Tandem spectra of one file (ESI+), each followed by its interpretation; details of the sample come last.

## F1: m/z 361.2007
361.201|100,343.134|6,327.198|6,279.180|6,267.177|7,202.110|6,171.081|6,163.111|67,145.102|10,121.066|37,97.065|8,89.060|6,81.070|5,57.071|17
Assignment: Likely formula C21H28O5 ([M+H]+, ion C21H29O5+). Class: Steroids and steroid derivatives. (p = 0.97). Retention 3.3 min.
Possible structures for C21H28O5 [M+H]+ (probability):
- Cortisone, CC12CCC(=O)C=C1CCC1C2C(=O)CC2(C)C1CCC2(O)C(=O)CO 0.42
- aldosterone hemiacetal, CC12CCC(=O)C=C1CCC1C2C2CC3(C(O)O2)C(C(=O)CO)CCC13 0.08
- CC12CCC(=O)C=C1CCC1C2C(O)CC2(C)C1CC1OC12C(=O)CO 0.08
- Aldosterone, CC12CCC(=O)C=C1CCC1C2C(O)CC2(C=O)C(C(=O)CO)CCC12 0.05
- CC12CCC(=O)C=C1CCC1C2C(O)CC2(C)C1CCC21COC(=O)O1 0.05
- none of these 0.32
Peak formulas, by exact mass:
- 361.201 = C21H29O5+ precursor
- 171.081 = C12H11O+
- 163.111 = C11H15O+
- 145.102 = C11H13+
- 97.065 = C6H9O+
- 81.070 = C6H9+
- 57.071 = C4H9+

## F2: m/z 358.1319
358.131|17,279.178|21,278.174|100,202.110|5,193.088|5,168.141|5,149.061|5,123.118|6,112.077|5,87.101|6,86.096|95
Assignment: Likely formula C16H23NO6S ([M+H]+, ion C16H24NO6S+). (p = 0.97). Retention 3.3 min.
Possible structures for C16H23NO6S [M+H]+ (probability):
- Desmethyltetrahydropiperine sulfate, O=C(CCCCc1ccc(O)c(OS(=O)(=O)O)c1)N1CCCCC1 0.50
- O=C(CCCCc1ccc(OS(=O)(=O)O)c(O)c1)N1CCCCC1 (in silico) 0.03
- none of these 0.47
Peak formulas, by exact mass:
- 358.131 = C16H24NO6S+ precursor
- 278.174 = C16H24NO3+ (SO3 lost)
- 112.077 = C6H10NO+
- 86.096 = C5H12N+

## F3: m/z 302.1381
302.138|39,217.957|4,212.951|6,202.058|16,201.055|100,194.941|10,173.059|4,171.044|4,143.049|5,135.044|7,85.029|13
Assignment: Ion formula C17H20NO4+; adduct and structure open. Class: Benzodioxoles. (p = 1.00). Retention 3.4 min.
Peak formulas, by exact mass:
- 302.138 = C17H20NO4+ precursor
- 201.055 = C12H9O3+
- 173.059 = C11H9O2+
- 171.044 = C11H7O2+
- 143.049 = C10H7O+
- 135.044 = C8H7O2+
- 85.029 = C4H5O2+

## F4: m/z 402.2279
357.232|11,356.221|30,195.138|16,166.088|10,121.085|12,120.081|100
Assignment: Likely formula C23H31NO5 ([M+H]+, ion C23H32NO5+). Class: Carboxylic acids and derivatives. (p = 0.87). Retention 4.6 min.
Peak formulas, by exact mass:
- 357.232 = C22H31NO3+•
- 356.221 = C22H30NO3+ (CH2O2 lost)
- 195.138 = C12H19O2+
- 120.081 = C8H10N+

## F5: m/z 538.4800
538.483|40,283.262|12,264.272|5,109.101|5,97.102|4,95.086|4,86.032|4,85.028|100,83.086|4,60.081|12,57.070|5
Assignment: Ion formula C33H64NO4+; adduct and structure open. Class: Fatty Acyls. (p = 0.98). Retention 5.7 min.
Peak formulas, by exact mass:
- 538.483 = C33H64NO4+ precursor
- 283.262 = C18H35O2+
- 109.101 = C8H13+
- 97.102 = C7H13+
- 95.086 = C7H11+
- 85.028 = C4H5O2+
- 83.086 = C6H11+
- 60.081 = C3H10N+
- 57.070 = C4H9+

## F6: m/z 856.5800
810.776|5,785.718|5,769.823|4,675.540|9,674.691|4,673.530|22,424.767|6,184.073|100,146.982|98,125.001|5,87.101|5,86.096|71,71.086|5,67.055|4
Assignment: Ion formula C48H84NNaO8P+; adduct and structure open. Class: Glycerophospholipids. (p = 0.92). Retention 6.3 min.
Peak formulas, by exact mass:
- 146.982 = C2H5NaO4P+
- 86.096 = C5H12N+
- 71.086 = C5H11+
- 67.055 = C5H7+

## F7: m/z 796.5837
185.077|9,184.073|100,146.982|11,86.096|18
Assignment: Ion formula probably C45H83NO8P+. Retention 6.4 min.
Peak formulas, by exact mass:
- 184.073 = C5H15NO4P+
- 86.096 = C5H12N+

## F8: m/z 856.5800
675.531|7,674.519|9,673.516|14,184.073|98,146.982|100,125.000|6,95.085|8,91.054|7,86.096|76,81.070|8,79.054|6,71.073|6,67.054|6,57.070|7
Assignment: Ion formula C48H84NNaO8P+; adduct and structure open. Class: Glycerophospholipids. (p = 0.92). Retention 7.7 min.
Peak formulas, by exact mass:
- 146.982 = C2H5NaO4P+
- 95.085 = C7H11+
- 91.054 = C7H7+
- 86.096 = C5H12N+
- 81.070 = C6H9+
- 79.054 = C6H7+
- 67.054 = C5H7+
- 57.070 = C4H9+

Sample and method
Species: Homo sapiens
MS platform: Q Exactive
Preparation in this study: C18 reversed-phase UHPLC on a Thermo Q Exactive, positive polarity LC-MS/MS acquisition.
Method: C18 RP-UHPLC, positive mode, Q Exactive
Material: blood plasma
Data set: ONR HumanStudy
